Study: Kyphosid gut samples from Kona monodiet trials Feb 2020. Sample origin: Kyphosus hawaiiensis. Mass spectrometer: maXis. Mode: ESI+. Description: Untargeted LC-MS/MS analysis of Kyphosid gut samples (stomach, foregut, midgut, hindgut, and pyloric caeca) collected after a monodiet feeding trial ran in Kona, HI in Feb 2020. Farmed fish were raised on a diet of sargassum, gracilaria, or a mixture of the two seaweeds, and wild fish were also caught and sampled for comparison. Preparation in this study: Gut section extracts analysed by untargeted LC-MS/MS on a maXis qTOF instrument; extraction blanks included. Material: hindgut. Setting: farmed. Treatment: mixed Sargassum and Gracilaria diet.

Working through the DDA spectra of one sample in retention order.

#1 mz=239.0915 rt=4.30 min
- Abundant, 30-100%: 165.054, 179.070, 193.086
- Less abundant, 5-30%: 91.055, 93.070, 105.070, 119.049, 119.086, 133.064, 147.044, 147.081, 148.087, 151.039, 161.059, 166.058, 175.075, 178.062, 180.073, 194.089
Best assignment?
Ion C12H15O5+, likely [M+H]+ of C12H14O5; structure open.
Fragment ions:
- 91.055 C7H7+
- 93.070 C7H9+
- 105.070 C8H9+
- 119.049 C8H7O+
- 119.086 C9H11+
- 133.064 C9H9O+
- 147.044 C9H7O2+
- 147.081 C10H11O+
- 151.039 C8H7O3+
- 161.059 C10H9O2+
- 165.054 C9H9O3+
- 175.075 C11H11O2+
- 178.062 C10H10O3+•
- 179.070 C10H11O3+
- 193.086 C11H13O3+

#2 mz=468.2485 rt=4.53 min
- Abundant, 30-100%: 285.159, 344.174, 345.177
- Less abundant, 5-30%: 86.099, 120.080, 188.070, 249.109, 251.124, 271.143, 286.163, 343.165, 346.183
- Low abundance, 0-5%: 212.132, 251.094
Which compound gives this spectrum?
The ion is C26H34N3O5+. May be an in-source fragment.
Fragment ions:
- 120.080 C8H10N+
- 188.070 C11H10NO2+
- 285.159 C17H21N2O2+
- 343.165 C19H23N2O4+
- 344.174 C19H24N2O4+•

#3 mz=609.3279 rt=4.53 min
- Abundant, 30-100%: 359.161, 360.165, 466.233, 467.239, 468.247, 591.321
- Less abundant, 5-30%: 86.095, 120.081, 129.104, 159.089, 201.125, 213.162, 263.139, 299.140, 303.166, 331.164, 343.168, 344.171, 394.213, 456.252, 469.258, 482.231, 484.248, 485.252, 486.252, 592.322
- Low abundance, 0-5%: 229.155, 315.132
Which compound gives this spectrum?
Ion C33H45N4O7+, likely [M+H]+ of C33H44N4O7; structure open. Class: Tetrapyrroles and derivatives.
Fragment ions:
- 86.095 C5H12N+
- 120.081 C8H10N+
- 229.155 C11H21N2O3+
- 263.139 C14H19N2O3+
- 299.140 C17H19N2O3+
- 303.166 C12H23N4O5+
- 331.164 C18H23N2O4+
- 344.171 C16H26NO7+
- 359.161 C19H23N2O5+
- 360.165 C14H24N4O7+•
- 394.213 C23H28N3O3+
- 456.252 C30H34NO3+
- 466.233 C26H32N3O5+
- 469.258 C28H37O6+
- 482.231 C31H32NO4+
- 484.248 C31H34NO4+

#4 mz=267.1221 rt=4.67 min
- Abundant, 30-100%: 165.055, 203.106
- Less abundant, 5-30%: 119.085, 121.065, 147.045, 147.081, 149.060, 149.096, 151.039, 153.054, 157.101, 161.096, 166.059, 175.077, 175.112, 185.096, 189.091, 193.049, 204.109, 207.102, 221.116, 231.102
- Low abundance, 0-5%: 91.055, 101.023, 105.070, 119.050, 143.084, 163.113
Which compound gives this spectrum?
The ion is C14H19O5+.
Fragment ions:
- 101.023 C4H5O3+
- 105.070 C8H9+
- 119.085 C9H11+
- 121.065 C8H9O+
- 147.045 C9H7O2+
- 147.081 C10H11O+
- 149.060 C9H9O2+
- 149.096 C10H13O+
- 151.039 C8H7O3+
- 153.054 C8H9O3+
- 157.101 C12H13+
- 161.096 C11H13O+
- 165.055 C9H9O3+
- 175.112 C12H15O+
- 185.096 C13H13O+
- 189.091 C12H13O2+
- 193.049 C10H9O4+
- 203.106 C13H15O2+
- 207.102 C12H15O3+
- 221.116 C13H17O3+
- 231.102 C14H15O3+

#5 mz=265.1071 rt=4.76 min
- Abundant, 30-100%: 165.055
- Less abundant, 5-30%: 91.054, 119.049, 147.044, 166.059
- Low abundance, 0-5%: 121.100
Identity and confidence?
Ion C14H17O5+, likely [M+H]+ of C14H16O5; structure open.
Fragment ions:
- 91.054 C7H7+
- 119.049 C8H7O+
- 147.044 C9H7O2+
- 165.055 C9H9O3+

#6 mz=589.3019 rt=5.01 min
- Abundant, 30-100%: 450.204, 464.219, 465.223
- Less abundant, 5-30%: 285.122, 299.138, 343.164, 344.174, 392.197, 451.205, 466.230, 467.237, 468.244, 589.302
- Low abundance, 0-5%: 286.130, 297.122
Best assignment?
Ion C33H41N4O6+, likely [M+H]+ of C33H40N4O6; structure open. Class: Tetrapyrroles and derivatives.
Fragment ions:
- 297.122 C17H17N2O3+
- 299.138 C17H19N2O3+
- 343.164 C19H23N2O4+
- 344.174 C22H22N3O+
- 392.197 C23H26N3O3+
- 464.219 C26H30N3O5+
- 589.302 C33H41N4O6+ precursor
Ranked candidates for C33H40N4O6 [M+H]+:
- 0.13 CC=C1C(=CC2=NC(=Cc3[nH]c(CC4NC(=O)C(CC)=C4C)c(C)c3CCC(=O)O)C(CCC(=O)O)=C2C)NC(=O)C1C (in silico)
- 0.87 something else

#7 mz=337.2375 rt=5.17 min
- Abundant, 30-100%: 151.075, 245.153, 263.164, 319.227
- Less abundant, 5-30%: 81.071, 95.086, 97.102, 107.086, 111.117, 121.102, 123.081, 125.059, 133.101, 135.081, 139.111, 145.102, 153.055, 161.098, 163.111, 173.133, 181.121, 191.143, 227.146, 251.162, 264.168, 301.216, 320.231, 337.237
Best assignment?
The ion is C20H33O4+.
Fragment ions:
- 81.071 C6H9+
- 95.086 C7H11+
- 107.086 C8H11+
- 111.117 C8H15+
- 121.102 C9H13+
- 123.081 C8H11O+
- 125.059 C7H9O2+
- 133.101 C10H13+
- 135.081 C9H11O+
- 139.111 C9H15O+
- 145.102 C11H13+
- 151.075 C9H11O2+
- 153.055 C8H9O3+
- 163.111 C11H15O+
- 173.133 C13H17+
- 191.143 C13H19O+
- 263.164 C16H23O3+
- 301.216 C20H29O2+
- 319.227 C20H31O3+
- 337.237 C20H33O4+ precursor

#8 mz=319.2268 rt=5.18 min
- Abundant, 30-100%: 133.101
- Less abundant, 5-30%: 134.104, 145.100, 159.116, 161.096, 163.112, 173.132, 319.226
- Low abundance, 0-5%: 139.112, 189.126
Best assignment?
The ion is C20H31O3+. Co-elutes with 7, which gives this ion as a fragment: possibly formed in the source.
Fragment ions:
- 133.101 C10H13+
- 139.112 C9H15O+
- 159.116 C12H15+
- 161.096 C11H13O+
- 163.112 C11H15O+
- 173.132 C13H17+
- 189.126 C13H17O+
- 319.226 C20H31O3+ precursor

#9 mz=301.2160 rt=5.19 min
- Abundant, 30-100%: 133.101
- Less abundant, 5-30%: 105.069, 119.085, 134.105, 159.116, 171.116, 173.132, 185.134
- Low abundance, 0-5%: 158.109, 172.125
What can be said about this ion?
The ion is C20H29O2+. Class: Prenol lipids.
Fragment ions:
- 105.069 C8H9+
- 119.085 C9H11+
- 133.101 C10H13+
- 171.116 C13H15+
- 173.132 C13H17+

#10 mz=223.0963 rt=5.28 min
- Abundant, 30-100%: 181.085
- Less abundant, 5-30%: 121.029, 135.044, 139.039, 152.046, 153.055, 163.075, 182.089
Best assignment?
The ion is C12H15O4+. Class: Fatty Acyls.
Fragment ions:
- 121.029 C7H5O2+
- 135.044 C8H7O2+
- 139.039 C7H7O3+
- 152.046 C8H8O3+•
- 153.055 C8H9O3+
- 163.075 C10H11O2+
- 181.085 C10H13O3+
Ranked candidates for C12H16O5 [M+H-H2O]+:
- 0.30 CMPF, CCCc1oc(CCC(=O)O)c(C(=O)O)c1C
- 0.70 something else

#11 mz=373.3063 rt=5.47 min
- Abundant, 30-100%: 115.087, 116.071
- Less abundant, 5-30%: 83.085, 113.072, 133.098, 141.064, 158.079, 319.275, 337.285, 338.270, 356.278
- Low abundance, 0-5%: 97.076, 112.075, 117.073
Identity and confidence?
Ion C20H41N2O4+, likely [M+H]+ of C20H40N2O4; structure open. Class: Carboxylic acids and derivatives.
Fragment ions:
- 83.085 C6H11+
- 97.076 C5H9N2+
- 112.075 C6H10NO+
- 113.072 C5H9N2O+
- 115.087 C5H11N2O+
- 116.071 C5H10NO2+
- 133.098 C5H13N2O2+
- 319.275 C20H35N2O+
- 337.285 C20H37N2O2+
- 338.270 C20H36NO3+
- 356.278 C20H38NO4+
Ranked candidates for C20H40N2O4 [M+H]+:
- 0.18 CCCCCCCCCCCCC(O)CC(=O)NC(CCCN)C(=O)O (in silico)
- 0.82 something else

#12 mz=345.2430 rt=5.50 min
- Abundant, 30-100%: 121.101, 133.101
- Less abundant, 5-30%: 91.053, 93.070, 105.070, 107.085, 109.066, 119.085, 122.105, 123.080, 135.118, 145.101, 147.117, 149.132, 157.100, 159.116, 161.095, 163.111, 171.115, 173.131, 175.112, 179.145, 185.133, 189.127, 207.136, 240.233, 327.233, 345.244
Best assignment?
The ion is C22H33O3+.
Fragment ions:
- 91.053 C7H7+
- 93.070 C7H9+
- 105.070 C8H9+
- 107.085 C8H11+
- 119.085 C9H11+
- 121.101 C9H13+
- 123.080 C8H11O+
- 133.101 C10H13+
- 135.118 C10H15+
- 145.101 C11H13+
- 147.117 C11H15+
- 149.132 C11H17+
- 157.100 C12H13+
- 159.116 C12H15+
- 161.095 C11H13O+
- 163.111 C11H15O+
- 173.131 C13H17+
- 175.112 C12H15O+
- 185.133 C14H17+
- 189.127 C13H17O+
- 345.244 C22H33O3+ precursor

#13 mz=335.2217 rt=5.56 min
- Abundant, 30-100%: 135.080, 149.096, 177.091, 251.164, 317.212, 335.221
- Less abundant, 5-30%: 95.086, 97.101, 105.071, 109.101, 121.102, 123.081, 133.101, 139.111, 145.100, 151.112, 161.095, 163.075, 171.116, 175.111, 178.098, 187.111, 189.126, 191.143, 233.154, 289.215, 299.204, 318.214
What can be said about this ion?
The ion is C20H31O4+.
Fragment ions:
- 95.086 C7H11+
- 97.101 C7H13+
- 109.101 C8H13+
- 121.102 C9H13+
- 123.081 C8H11O+
- 133.101 C10H13+
- 135.080 C9H11O+
- 139.111 C9H15O+
- 145.100 C11H13+
- 149.096 C10H13O+
- 151.112 C10H15O+
- 161.095 C11H13O+
- 163.075 C10H11O2+
- 171.116 C13H15+
- 175.111 C12H15O+
- 177.091 C11H13O2+
- 178.098 C11H14O2+•
- 187.111 C13H15O+
- 189.126 C13H17O+
- 191.143 C13H19O+
- 233.154 C15H21O2+
- 251.164 C15H23O3+
- 289.215 C19H29O2+
- 317.212 C20H29O3+
- 335.221 C20H31O4+ precursor

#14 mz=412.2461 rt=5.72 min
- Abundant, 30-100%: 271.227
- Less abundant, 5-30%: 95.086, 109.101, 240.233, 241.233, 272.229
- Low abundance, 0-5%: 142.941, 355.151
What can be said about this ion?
[M+H]+ of LPE 13:0, C18H38NO7P (rule-based lipid annotation).
Fragment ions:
- 95.086 C7H11+
- 109.101 C8H13+
- 240.233 C15H30NO+
- 271.227 C16H31O3+

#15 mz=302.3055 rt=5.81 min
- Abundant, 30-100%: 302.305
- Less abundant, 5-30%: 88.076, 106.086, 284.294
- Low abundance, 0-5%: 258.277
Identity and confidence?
The ion is C18H40NO2+.
Fragment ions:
- 284.294 C18H38NO+
- 302.305 C18H40NO2+ precursor

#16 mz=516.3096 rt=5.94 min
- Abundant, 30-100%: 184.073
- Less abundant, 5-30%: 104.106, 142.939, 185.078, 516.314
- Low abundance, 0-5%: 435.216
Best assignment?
LPC 18:4, C26H46NO7P, [M+H]+; lysophosphatidylcholine by its class-specific fragments.
Fragment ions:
- 104.106 C5H14NO+
- 184.073 C5H15NO4P+
- 516.314 C26H47NO7P+ precursor

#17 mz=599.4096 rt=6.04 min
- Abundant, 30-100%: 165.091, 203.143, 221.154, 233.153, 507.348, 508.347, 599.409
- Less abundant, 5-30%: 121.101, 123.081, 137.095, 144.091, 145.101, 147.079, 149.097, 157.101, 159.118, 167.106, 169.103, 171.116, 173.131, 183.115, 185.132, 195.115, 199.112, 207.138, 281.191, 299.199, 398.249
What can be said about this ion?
The ion is C40H55O4+. Class: Prenol lipids.
Fragment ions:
- 121.101 C9H13+
- 123.081 C8H11O+
- 145.101 C11H13+
- 147.079 C10H11O+
- 149.097 C10H13O+
- 157.101 C12H13+
- 159.118 C12H15+
- 165.091 C10H13O2+
- 167.106 C10H15O2+
- 171.116 C13H15+
- 185.132 C14H17+
- 199.112 C14H15O+
- 203.143 C14H19O+
- 207.138 C13H19O2+
- 221.154 C14H21O2+
- 233.153 C15H21O2+
- 281.191 C20H25O+
- 507.348 C33H47O4+
- 599.409 C40H55O4+ precursor

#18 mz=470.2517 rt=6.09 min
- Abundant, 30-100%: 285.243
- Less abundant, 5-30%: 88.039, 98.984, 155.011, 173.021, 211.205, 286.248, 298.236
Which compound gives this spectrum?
The ion is C20H41NO9P+. Class: Glycerophospholipids.
Fragment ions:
- 88.039 C3H6NO2+
- 98.984 H4O4P+
- 155.011 C3H8O5P+
- 173.021 C3H10O6P+
- 211.205 C14H27O+
- 285.243 C17H33O3+

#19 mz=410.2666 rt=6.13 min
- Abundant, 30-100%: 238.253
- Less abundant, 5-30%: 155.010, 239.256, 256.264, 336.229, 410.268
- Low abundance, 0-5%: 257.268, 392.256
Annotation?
[M+H]+ of LPE O-14:1, C19H40NO6P.
Fragment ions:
- 155.010 C3H8O5P+
- 238.253 C16H32N+
- 256.264 C16H34NO+
- 336.229 C16H35NO4P+
- 392.256 C19H39NO5P+
- 410.268 C19H41NO6P+ precursor

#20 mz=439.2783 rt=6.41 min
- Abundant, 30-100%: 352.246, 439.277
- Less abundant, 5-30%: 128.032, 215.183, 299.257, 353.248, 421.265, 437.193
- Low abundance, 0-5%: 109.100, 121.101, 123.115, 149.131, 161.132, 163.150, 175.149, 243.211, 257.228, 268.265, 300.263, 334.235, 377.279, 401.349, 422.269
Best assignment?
Ion C21H40N2NaO6+, likely [M+Na]+ of C21H40N2O6; structure open.
Fragment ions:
- 121.101 C9H13+
- 128.032 C3H7NNaO3+
- 161.132 C12H17+
- 243.211 C18H27+
- 299.257 C18H35O3+
- 334.235 C18H33NNaO3+
- 352.246 C18H35NNaO4+
- 377.279 C20H38N2NaO3+
- 421.265 C21H38N2NaO5+
- 439.277 C21H40N2NaO6+ precursor
